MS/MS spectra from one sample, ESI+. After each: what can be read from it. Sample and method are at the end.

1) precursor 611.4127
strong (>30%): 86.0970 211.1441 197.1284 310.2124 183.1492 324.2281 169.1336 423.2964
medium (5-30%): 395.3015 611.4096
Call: Likely formula C30H54N6O7 ([M+H]+, ion C30H55N6O7+). Class: Polypeptides. Retention time: 5.2 min.
Peak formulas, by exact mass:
m/z 611.4096 C30H55N6O7+ (precursor)
m/z 423.2964 C22H39N4O4+
m/z 324.2281 C17H30N3O3+
m/z 310.2124 C16H28N3O3+
m/z 211.1441 C11H19N2O2+
m/z 197.1284 C10H17N2O2+
m/z 183.1492 C10H19N2O+
m/z 169.1336 C9H17N2O+
m/z 86.0970 C5H12N+

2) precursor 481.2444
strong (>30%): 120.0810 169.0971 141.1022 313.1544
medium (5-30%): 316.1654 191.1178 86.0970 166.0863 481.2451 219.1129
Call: Likely formula C26H32N4O5 ([M+H]+, ion C26H33N4O5+). Class: Polypeptides. Retention time: 5.2 min.
Ranked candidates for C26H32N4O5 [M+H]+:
CC(NC(=O)C1CCCN1)C(=O)NC(Cc1ccccc1)C(=O)NC(Cc1ccccc1)C(=O)O (in silico) 22%
other 78%
Peak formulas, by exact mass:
m/z 481.2451 C26H33N4O5+ (precursor)
m/z 316.1654 C17H22N3O3+
m/z 313.1544 C18H21N2O3+
m/z 219.1129 C12H15N2O2+
m/z 191.1178 C11H15N2O+
m/z 169.0971 C8H13N2O2+
m/z 166.0863 C9H12NO2+
m/z 141.1022 C7H13N2O+
m/z 86.0970 C5H12N+

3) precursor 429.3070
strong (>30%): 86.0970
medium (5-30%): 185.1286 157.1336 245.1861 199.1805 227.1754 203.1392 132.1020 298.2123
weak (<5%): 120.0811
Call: Likely formula C21H40N4O5 ([M+H]+, ion C21H41N4O5+). Class: Polypeptides. Retention time: 5.2 min.
Peak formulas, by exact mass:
m/z 298.2123 C15H28N3O3+
m/z 245.1861 C12H25N2O3+
m/z 227.1754 C12H23N2O2+
m/z 203.1392 C9H19N2O3+
m/z 199.1805 C11H23N2O+
m/z 185.1286 C9H17N2O2+
m/z 157.1336 C8H17N2O+
m/z 132.1020 C6H14NO2+
m/z 86.0970 C5H12N+

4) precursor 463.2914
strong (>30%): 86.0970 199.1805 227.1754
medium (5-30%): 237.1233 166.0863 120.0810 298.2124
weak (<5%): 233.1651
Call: Likely formula C24H38N4O5 ([M+H]+, ion C24H39N4O5+). Class: Polypeptides. Retention time: 5.2 min.
Ranked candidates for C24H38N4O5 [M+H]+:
CC(C)CC(N)C(=O)NC(CC(C)C)C(=O)NC(C)C(=O)NC(Cc1ccccc1)C(=O)O 18%
CCC(C)C(NC(=O)C(N)CC(C)C)C(=O)NC(C)C(=O)NC(Cc1ccccc1)C(=O)O (in silico) 3%
other 79%
Peak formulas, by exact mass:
m/z 298.2124 C15H28N3O3+
m/z 237.1233 C12H17N2O3+
m/z 233.1651 C14H21N2O+
m/z 227.1754 C12H23N2O2+
m/z 199.1805 C11H23N2O+
m/z 166.0863 C9H12NO2+
m/z 86.0970 C5H12N+

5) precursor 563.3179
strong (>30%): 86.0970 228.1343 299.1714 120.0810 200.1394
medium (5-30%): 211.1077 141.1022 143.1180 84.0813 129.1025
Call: Likely formula C27H42N6O7 ([M+H]+, ion C27H43N6O7+). Class: Carboxylic acids and derivatives. Retention time: 5.2 min.
Ranked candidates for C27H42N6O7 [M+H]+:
CC(C)CC(NC(=O)C(N)CC(N)=O)C(=O)NC(C)C(=O)NC(C(=O)NC(Cc1ccccc1)C(=O)O)C(C)C (in silico) 20%
other 80%
Peak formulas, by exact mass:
m/z 299.1714 C13H23N4O4+
m/z 228.1343 C10H18N3O3+
m/z 211.1077 C10H15N2O3+
m/z 200.1394 C9H18N3O2+
m/z 143.1180 C7H15N2O+
m/z 141.1022 C7H13N2O+
m/z 129.1025 C6H13N2O+
m/z 86.0970 C5H12N+
m/z 84.0813 C5H10N+

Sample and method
Organism listed for the study: Lingulodinium
Acquired on: Q Exactive
Preparation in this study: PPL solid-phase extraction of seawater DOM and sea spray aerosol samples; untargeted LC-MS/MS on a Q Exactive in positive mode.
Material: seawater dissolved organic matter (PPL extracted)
Method: positive mode
Setting: coastal pier, red tide bloom
Project: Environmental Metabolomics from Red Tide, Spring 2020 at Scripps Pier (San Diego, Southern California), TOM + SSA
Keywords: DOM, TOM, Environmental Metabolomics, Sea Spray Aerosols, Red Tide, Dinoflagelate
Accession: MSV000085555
